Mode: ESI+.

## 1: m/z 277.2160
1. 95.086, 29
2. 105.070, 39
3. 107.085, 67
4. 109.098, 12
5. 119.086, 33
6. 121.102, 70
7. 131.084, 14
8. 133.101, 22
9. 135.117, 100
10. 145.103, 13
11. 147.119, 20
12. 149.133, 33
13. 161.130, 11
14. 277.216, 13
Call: Ion formula C18H29O2+; adduct and structure open. Estimated probability 1.00. It comes off at 345 s.
Assigned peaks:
  95.086 C7H11+
  105.070 C8H9+
  107.085 C8H11+
  119.086 C9H11+
  121.102 C9H13+
  133.101 C10H13+
  135.117 C10H15+
  149.133 C11H17+
  277.216 precursor

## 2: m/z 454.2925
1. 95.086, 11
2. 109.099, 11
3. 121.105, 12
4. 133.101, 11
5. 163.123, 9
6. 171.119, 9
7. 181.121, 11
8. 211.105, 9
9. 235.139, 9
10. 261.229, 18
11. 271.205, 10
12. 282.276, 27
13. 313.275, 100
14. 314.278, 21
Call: LPE 16:0, C21H44NO7P, [M+H]+; lysophosphatidylethanolamine by its class-specific fragments. It comes off at 359 s.
Assigned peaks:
  95.086 C7H11+
  133.101 C10H13+
  271.205 C19H27O+
  313.275 C19H37O3+

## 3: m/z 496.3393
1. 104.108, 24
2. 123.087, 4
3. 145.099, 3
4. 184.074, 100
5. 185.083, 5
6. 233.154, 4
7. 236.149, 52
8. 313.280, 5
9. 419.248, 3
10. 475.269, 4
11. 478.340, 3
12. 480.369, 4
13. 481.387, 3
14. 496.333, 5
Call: Lipid: LPC 16:0 (C24H50NO7P, [M+H]+). It comes off at 363 s.
Assigned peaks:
  104.108 C5H14NO+
  184.074 C5H15NO4P+

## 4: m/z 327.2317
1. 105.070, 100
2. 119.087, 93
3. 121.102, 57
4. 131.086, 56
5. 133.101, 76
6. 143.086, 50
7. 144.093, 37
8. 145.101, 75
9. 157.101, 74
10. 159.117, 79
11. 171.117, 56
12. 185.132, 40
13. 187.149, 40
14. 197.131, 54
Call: Ion formula C22H31O2+; adduct and structure open. Estimated probability 1.00. It comes off at 364 s.
Assigned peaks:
  105.070 C8H9+
  119.087 C9H11+
  121.102 C9H13+
  131.086 C10H11+
  133.101 C10H13+
  143.086 C11H11+
  144.093 C11H12+•
  145.101 C11H13+
  157.101 C12H13+
  159.117 C12H15+
  171.117 C13H15+
  185.132 C14H17+
  187.149 C14H19+

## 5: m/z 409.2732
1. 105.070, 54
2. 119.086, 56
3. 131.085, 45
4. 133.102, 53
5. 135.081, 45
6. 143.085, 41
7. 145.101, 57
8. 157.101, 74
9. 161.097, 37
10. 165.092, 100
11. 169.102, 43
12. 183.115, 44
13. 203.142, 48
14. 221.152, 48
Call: Ion formula C27H37O3+; adduct and structure open. Estimated probability 1.00. It comes off at 398 s.
Assigned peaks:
  105.070 C8H9+
  119.086 C9H11+
  131.085 C10H11+
  133.102 C10H13+
  135.081 C9H11O+
  145.101 C11H13+
  157.101 C12H13+
  161.097 C11H13O+
  165.092 C10H13O2+
  169.102 C13H13+

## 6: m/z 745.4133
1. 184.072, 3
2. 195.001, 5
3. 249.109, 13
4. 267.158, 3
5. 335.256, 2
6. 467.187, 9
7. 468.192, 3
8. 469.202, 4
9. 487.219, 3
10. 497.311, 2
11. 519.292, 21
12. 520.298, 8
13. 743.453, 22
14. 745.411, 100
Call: Unknown. It comes off at 404 s.

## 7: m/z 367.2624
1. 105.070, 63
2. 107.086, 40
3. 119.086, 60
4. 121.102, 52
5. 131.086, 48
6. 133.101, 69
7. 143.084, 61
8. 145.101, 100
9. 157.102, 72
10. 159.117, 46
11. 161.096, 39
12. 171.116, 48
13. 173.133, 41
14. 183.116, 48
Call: Ion formula C25H35O2+; adduct and structure open. Estimated probability 0.97. It comes off at 405 s.
Assigned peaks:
  105.070 C8H9+
  107.086 C8H11+
  119.086 C9H11+
  121.102 C9H13+
  131.086 C10H11+
  133.101 C10H13+
  145.101 C11H13+
  157.102 C12H13+
  159.117 C12H15+
  161.096 C11H13O+
  171.116 C13H15+
  173.133 C13H17+

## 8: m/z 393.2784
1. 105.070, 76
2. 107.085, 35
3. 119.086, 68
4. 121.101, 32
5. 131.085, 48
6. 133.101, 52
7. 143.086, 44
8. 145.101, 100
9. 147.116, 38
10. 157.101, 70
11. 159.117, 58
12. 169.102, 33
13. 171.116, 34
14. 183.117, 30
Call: Best ion formula, uncertain: C27H37O2+. This ion alone may not settle the call. Estimated probability 0.58. It comes off at 416 s.
Assigned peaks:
  105.070 C8H9+
  107.085 C8H11+
  119.086 C9H11+
  121.101 C9H13+
  131.085 C10H11+
  133.101 C10H13+
  143.086 C11H11+
  145.101 C11H13+
  147.116 C11H15+
  157.101 C12H13+
  159.117 C12H15+
  169.102 C13H13+
  171.116 C13H15+
  183.117 C14H15+

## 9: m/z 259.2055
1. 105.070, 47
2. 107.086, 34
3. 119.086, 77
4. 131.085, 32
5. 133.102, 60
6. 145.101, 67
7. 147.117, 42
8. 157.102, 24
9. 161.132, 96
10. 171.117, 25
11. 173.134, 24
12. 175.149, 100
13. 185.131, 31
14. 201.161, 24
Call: Ion formula C18H27O+; adduct and structure open. Estimated probability 1.00. It comes off at 428 s.
Assigned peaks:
  105.070 C8H9+
  107.086 C8H11+
  119.086 C9H11+
  133.102 C10H13+
  145.101 C11H13+
  147.117 C11H15+
  157.102 C12H13+
  161.132 C12H17+
  171.117 C13H15+
  175.149 C13H19+

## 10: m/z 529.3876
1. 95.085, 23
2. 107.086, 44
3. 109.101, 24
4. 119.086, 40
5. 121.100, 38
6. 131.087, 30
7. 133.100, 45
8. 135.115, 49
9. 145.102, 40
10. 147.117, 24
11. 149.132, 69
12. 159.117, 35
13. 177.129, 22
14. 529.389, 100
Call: Ion formula C33H53O5+; adduct and structure open. Estimated probability 0.95. It comes off at 434 s.
Assigned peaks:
  95.085 C7H11+
  107.086 C8H11+
  109.101 C8H13+
  119.086 C9H11+
  121.100 C9H13+
  145.102 C11H13+
  147.117 C11H15+
  149.132 C11H17+
  159.117 C12H15+
  529.389 precursor
Ranked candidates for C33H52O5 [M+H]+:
  0.10 C=C(CCC(OC=O)C1C(O)CC2(C)C3=C(CCC12C)C1(C)CCC(COC=O)C(C)(C)C1CC3)C(C)C
  0.09 CC(C)CCCC(C)C1CCC2C3CC=C4CC(OC(=O)C5(C)COC(=O)OC5)CCC4(C)C3CCC12C
  0.81 something else

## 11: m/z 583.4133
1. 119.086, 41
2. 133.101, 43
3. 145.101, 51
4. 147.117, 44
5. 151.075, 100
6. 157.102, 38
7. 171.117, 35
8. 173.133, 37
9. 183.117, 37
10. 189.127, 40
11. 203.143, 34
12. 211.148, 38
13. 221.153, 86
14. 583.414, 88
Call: Ion formula C40H55O3+; adduct and structure open. Estimated probability 0.99. It comes off at 436 s.
Assigned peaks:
  119.086 C9H11+
  133.101 C10H13+
  145.101 C11H13+
  147.117 C11H15+
  151.075 C9H11O2+
  157.102 C12H13+
  171.117 C13H15+
  173.133 C13H17+
  183.117 C14H15+
  189.127 C13H17O+
  203.143 C14H19O+
  211.148 C16H19+
  221.153 C14H21O2+
  583.414 precursor

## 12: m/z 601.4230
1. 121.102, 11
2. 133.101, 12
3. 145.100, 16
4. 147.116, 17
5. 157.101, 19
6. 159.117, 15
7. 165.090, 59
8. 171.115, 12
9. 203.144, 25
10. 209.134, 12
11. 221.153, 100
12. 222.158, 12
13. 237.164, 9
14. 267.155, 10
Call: Ion formula C40H57O4+; adduct and structure open. Estimated probability 0.99. It comes off at 479 s.
Assigned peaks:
  121.102 C9H13+
  133.101 C10H13+
  145.100 C11H13+
  157.101 C12H13+
  159.117 C12H15+
  165.090 C10H13O2+
  203.144 C14H19O+
  209.134 C16H17+
  221.153 C14H21O2+
  237.164 C18H21+

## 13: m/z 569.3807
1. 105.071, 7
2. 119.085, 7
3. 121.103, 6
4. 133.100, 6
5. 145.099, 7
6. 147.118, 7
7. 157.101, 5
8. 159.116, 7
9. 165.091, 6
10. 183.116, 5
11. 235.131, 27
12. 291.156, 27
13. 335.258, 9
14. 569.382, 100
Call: Ion C33H54NaO6+, likely [M+Na]+ of C33H54O6; structure open. Estimated probability 0.94. It comes off at 484 s.
Assigned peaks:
  105.071 C8H9+
  119.085 C9H11+
  147.118 C11H15+
  157.101 C12H13+
  159.116 C12H15+
  165.091 C10H13O2+
  235.131 C12H20NaO3+
  291.156 C15H24NaO4+
  335.258 C21H35O3+
  569.382 precursor

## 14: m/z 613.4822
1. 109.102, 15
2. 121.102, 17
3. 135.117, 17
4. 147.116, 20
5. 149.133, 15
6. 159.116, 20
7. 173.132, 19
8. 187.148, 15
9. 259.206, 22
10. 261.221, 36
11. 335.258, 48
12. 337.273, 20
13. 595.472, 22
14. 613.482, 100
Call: Ion formula C39H65O5+; adduct and structure open. Estimated probability 1.00. It comes off at 499 s.
Assigned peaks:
  109.102 C8H13+
  121.102 C9H13+
  135.117 C10H15+
  147.116 C11H15+
  149.133 C11H17+
  159.116 C12H15+
  173.132 C13H17+
  187.148 C14H19+
  259.206 C18H27O+
  261.221 C18H29O+
  335.258 C21H35O3+
  337.273 C21H37O3+
  595.472 C39H63O4+
  613.482 precursor

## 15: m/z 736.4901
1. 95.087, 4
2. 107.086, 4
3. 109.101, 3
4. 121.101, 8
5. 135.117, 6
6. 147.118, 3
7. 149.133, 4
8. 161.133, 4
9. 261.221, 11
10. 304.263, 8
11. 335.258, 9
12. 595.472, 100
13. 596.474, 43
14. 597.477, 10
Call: PE 36:6, C41H70NO8P, [M+H]+; phosphatidylethanolamine by its class-specific fragments. Sum composition; the individual chains are not resolved. It comes off at 503 s.
Assigned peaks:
  121.101 C9H13+
  135.117 C10H15+
  149.133 C11H17+
  261.221 C18H29O+
  304.263 C20H34NO+
  335.258 C21H35O3+
  595.472 C39H63O4+

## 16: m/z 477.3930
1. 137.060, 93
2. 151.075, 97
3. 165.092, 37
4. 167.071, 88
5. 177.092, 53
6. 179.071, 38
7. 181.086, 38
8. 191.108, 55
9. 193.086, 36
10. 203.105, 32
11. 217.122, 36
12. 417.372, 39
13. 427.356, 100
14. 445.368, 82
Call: Ion C30H53O4+, likely [M+H]+ of C30H52O4; structure open. Estimated probability 0.90. It comes off at 504 s.
Assigned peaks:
  137.060 C8H9O2+
  151.075 C9H11O2+
  165.092 C10H13O2+
  167.071 C9H11O3+
  177.092 C11H13O2+
  179.071 C10H11O3+
  181.086 C10H13O3+
  193.086 C11H13O3+
  217.122 C14H17O2+
  417.372 C28H49O2+
  427.356 C29H47O2+
  445.368 C29H49O3+

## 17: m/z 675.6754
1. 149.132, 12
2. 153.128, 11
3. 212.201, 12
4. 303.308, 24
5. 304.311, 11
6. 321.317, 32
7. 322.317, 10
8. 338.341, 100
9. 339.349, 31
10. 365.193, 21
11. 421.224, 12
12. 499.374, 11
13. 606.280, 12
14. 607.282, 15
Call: Ion formula C44H87N2O2+; adduct and structure open. Likely class: Fatty Acyls. Estimated probability 0.99. It comes off at 507 s.
Assigned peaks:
  149.132 C11H17+
  153.128 C10H17O+
  212.201 C13H26NO+
  321.317 C22H41O+
  338.341 C22H44NO+

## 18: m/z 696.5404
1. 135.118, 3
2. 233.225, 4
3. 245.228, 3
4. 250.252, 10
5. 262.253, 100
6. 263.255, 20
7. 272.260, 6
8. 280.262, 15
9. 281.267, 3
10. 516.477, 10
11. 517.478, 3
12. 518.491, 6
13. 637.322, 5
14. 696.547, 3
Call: Ion C40H74NO8+, likely [M+H]+ of C40H73NO8; structure open. Estimated probability 0.97. It comes off at 518 s.
Assigned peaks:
  250.252 C17H32N+
  262.253 C18H32N+
  272.260 C16H34NO2+
  280.262 C18H34NO+
  516.477 C34H62NO2+
  518.491 C34H64NO2+
  696.547 precursor

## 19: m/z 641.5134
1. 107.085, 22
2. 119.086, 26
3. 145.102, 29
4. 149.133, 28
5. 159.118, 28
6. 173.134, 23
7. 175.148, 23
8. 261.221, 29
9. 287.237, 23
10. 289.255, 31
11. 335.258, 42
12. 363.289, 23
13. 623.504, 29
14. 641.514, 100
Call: Ion C41H69O5+, likely [M+H]+ of C41H68O5; structure open. Likely class: Glycerolipids. Estimated probability 0.97. It comes off at 520 s.
Assigned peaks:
  107.085 C8H11+
  119.086 C9H11+
  149.133 C11H17+
  159.118 C12H15+
  175.148 C13H19+
  261.221 C18H29O+
  287.237 C20H31O+
  335.258 C21H35O3+
  363.289 C23H39O3+
  623.504 C41H67O4+
  641.514 precursor

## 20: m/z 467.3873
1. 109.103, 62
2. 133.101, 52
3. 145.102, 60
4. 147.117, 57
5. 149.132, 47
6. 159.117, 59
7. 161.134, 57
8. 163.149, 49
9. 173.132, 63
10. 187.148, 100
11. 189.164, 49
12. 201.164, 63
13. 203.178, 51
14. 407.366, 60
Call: Ion formula C32H51O2+; adduct and structure open. Estimated probability 0.99. It comes off at 524 s.
Assigned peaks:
  133.101 C10H13+
  147.117 C11H15+
  149.132 C11H17+
  159.117 C12H15+
  163.149 C12H19+
  173.132 C13H17+
  187.148 C14H19+
  189.164 C14H21+
  201.164 C15H21+
  407.366 C30H47+

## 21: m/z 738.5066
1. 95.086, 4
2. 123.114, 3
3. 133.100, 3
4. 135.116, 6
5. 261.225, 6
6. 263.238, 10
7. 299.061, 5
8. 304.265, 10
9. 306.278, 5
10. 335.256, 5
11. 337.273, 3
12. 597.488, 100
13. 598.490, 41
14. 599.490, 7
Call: PE 36:5, C41H72NO8P, [M+H]+; phosphatidylethanolamine by its class-specific fragments. It comes off at 526 s.
Assigned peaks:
  95.086 C7H11+
  263.238 C18H31O+
  304.265 C20H34NO+
  306.278 C20H36NO+
  597.488 C39H65O4+

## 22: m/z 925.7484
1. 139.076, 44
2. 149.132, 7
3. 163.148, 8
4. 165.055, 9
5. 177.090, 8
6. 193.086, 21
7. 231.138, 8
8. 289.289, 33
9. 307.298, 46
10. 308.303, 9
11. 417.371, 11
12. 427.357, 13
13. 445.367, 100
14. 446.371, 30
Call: Ion formula C58H101O8+; adduct and structure open. Estimated probability 0.90. It comes off at 529 s.
Assigned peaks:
  139.076 C8H11O2+
  149.132 C11H17+
  163.148 C12H19+
  165.055 C9H9O3+
  177.090 C11H13O2+
  193.086 C11H13O3+
  231.138 C15H19O2+
  289.289 C21H37+
  307.298 C21H39O+
  417.371 C28H49O2+
  427.357 C29H47O2+
  445.367 C29H49O3+

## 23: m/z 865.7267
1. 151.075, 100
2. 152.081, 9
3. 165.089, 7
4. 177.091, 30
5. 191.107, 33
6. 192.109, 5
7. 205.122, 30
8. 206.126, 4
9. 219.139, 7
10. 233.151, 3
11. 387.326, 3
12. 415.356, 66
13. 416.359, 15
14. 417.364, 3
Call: Ion formula C56H97O6+; adduct and structure open. Likely class: Prenol lipids. Estimated probability 0.93. It comes off at 532 s.
Assigned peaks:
  151.075 C9H11O2+
  177.091 C11H13O2+
  191.107 C12H15O2+
  205.122 C13H17O2+
  415.356 C28H47O2+

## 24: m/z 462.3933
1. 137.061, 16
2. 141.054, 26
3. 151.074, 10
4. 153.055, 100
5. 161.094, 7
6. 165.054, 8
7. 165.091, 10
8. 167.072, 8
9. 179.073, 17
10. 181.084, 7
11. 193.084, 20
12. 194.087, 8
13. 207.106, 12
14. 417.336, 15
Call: Ion formula C29H52NO3+; adduct and structure open. Estimated probability 0.93. It comes off at 540 s.
Assigned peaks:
  137.061 C8H9O2+
  153.055 C8H9O3+
  165.054 C9H9O3+
  165.091 C10H13O2+
  417.336 C27H45O3+

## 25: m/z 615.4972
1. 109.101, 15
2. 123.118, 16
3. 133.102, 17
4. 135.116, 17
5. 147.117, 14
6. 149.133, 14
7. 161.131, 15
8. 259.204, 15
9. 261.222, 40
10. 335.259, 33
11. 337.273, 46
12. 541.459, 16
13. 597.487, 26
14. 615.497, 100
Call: Best ion formula, uncertain: C39H67O5+. It comes off at 542 s.
Assigned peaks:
  109.101 C8H13+
  123.118 C9H15+
  133.102 C10H13+
  147.117 C11H15+
  149.133 C11H17+
  261.222 C18H29O+
  335.259 C21H35O3+
  337.273 C21H37O3+
  597.487 C39H65O4+
  615.497 precursor

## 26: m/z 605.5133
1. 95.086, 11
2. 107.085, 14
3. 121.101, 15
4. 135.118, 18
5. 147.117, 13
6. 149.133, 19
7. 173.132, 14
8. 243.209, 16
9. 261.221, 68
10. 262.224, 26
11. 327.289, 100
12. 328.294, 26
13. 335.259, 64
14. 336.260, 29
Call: Ion C38H69O5+, likely [M+H]+ of C38H68O5; structure open. Estimated probability 0.98. It comes off at 545 s.
Assigned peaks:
  95.086 C7H11+
  121.101 C9H13+
  135.118 C10H15+
  147.117 C11H15+
  149.133 C11H17+
  261.221 C18H29O+
  327.289 C20H39O3+
  335.259 C21H35O3+

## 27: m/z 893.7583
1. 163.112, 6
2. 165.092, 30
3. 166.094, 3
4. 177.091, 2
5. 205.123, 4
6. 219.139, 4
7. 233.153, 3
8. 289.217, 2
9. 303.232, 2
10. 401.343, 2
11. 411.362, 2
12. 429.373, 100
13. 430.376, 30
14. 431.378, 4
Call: Ion formula C58H101O6+; adduct and structure open. Estimated probability 0.97. It comes off at 547 s.
Assigned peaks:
  163.112 C11H15O+
  165.092 C10H13O2+
  205.123 C13H17O2+
  429.373 C29H49O2+

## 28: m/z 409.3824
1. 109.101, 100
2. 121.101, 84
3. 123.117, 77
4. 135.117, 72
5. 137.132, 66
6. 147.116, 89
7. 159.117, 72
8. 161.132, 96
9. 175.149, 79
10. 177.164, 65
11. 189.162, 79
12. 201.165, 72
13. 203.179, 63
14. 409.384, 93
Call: Ion formula C30H49+; adduct and structure open. Estimated probability 1.00. It comes off at 552 s.
Assigned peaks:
  109.101 C8H13+
  121.101 C9H13+
  123.117 C9H15+
  135.117 C10H15+
  137.132 C10H17+
  147.116 C11H15+
  159.117 C12H15+
  161.132 C12H17+
  175.149 C13H19+
  177.164 C13H21+
  201.165 C15H21+
  203.179 C15H23+
  409.384 precursor

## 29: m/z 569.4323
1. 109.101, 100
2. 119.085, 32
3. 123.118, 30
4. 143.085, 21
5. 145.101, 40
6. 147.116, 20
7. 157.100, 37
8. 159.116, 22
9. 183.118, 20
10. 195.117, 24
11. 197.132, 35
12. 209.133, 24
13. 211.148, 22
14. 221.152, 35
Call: Ion formula C40H57O2+; adduct and structure open. Likely class: Prenol lipids. Estimated probability 1.00. It comes off at 554 s.
Assigned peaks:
  109.101 C8H13+
  119.085 C9H11+
  123.118 C9H15+
  143.085 C11H11+
  145.101 C11H13+
  159.116 C12H15+
  183.118 C14H15+
  195.117 C15H15+
  197.132 C15H17+
  209.133 C16H17+
  211.148 C16H19+

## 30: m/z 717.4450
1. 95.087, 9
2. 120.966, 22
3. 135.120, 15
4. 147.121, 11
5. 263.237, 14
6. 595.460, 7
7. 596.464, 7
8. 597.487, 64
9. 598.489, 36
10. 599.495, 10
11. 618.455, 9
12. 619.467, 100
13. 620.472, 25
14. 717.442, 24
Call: Ion C39H67NaO8P+, likely [M+Na]+ of C39H67O8P; structure open. Estimated probability 0.93. It comes off at 575 s.
Assigned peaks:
  263.237 C18H31O+
  597.487 C37H66NaO4+
  619.467 C39H64NaO4+
  717.442 precursor

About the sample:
Species: Acer (maple)
Instrument: maXis
Sample metadata: extract: dichloromethane-methanol (2:1); material: maple leaves; method: C18 reversed phase LC, maXis Q-TOF, ESI positive
Project: 3D Atta texana fungus garden deconstruction - raw data
MassIVE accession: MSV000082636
